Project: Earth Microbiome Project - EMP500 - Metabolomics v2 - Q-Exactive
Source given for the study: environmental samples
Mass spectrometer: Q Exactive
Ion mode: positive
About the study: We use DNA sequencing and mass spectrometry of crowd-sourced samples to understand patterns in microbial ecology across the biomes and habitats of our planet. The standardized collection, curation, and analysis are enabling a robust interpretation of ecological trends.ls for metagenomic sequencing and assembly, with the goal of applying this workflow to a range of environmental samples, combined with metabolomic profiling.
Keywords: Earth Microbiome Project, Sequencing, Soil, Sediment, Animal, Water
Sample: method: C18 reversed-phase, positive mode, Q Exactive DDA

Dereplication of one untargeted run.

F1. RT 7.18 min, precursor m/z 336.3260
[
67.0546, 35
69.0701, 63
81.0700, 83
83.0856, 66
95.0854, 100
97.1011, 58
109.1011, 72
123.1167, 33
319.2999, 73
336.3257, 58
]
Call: C22H42NO+; most likely C22H41NO as [M+H]+. No structure assigned.
Peak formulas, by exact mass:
67.0546: C5H7+
69.0701: C5H9+
81.0700: C6H9+
83.0856: C6H11+
95.0854: C7H11+
97.1011: C7H13+
109.1011: C8H13+
123.1167: C9H15+
319.2999: C22H39O+ (loss of NH3)
336.3257: precursor

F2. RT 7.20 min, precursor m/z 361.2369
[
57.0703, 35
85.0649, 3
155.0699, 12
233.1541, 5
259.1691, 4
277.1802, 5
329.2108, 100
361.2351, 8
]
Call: C22H33O4+; most likely C22H32O4 as [M+H]+. No structure assigned.
Peak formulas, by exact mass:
57.0703: C4H9+
155.0699: C8H11O3+
233.1541: C15H21O2+ (loss of C7H12O2)
277.1802: C17H25O3+ (loss of C5H8O)
329.2108: C21H29O3+ (loss of CH4O)
361.2351: precursor

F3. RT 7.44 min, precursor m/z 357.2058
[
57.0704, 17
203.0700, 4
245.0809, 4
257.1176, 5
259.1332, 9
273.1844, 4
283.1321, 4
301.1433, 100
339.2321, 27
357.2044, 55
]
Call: Best ion formula, uncertain: C22H29O4+.
Peak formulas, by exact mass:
57.0704: C4H9+
203.0700: C12H11O3+ (loss of C10H18O)
245.0809: C14H13O4+ (loss of C8H16)
257.1176: C16H17O3+ (loss of C6H12O)
259.1332: C16H19O3+ (loss of C6H10O)
273.1844: C18H25O2+ (loss of C4H4O2)
301.1433: C18H21O4+ (loss of C4H8)
357.2044: precursor

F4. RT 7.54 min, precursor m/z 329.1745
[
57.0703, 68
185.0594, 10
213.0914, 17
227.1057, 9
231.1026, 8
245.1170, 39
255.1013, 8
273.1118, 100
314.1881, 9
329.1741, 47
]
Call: Ion formula C20H25O4+; adduct and structure open.
Peak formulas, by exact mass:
57.0703: C4H9+
185.0594: C12H9O2+ (loss of C8H16O2)
213.0914: C14H13O2+ (loss of C6H12O2)
227.1057: C15H15O2+ (loss of C5H10O2)
245.1170: C15H17O3+ (loss of C5H8O)
255.1013: C16H15O3+ (loss of C4H10O)
273.1118: C16H17O4+ (loss of C4H8)
329.1741: precursor

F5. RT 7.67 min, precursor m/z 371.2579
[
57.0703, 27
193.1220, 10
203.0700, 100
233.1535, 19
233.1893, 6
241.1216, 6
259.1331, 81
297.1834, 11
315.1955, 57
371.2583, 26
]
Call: Ion formula C24H35O3+; adduct and structure open.
Peak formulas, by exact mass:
57.0703: C4H9+
193.1220: C12H17O2+ (loss of C12H18O)
203.0700: C12H11O3+ (loss of C12H24)
233.1535: C15H21O2+ (loss of C9H14O)
233.1893: C16H25O+ (loss of C8H10O2)
241.1216: C16H17O2+ (loss of C8H18O)
259.1331: C16H19O3+ (loss of C8H16)
315.1955: C20H27O3+ (loss of C4H8)
371.2583: precursor
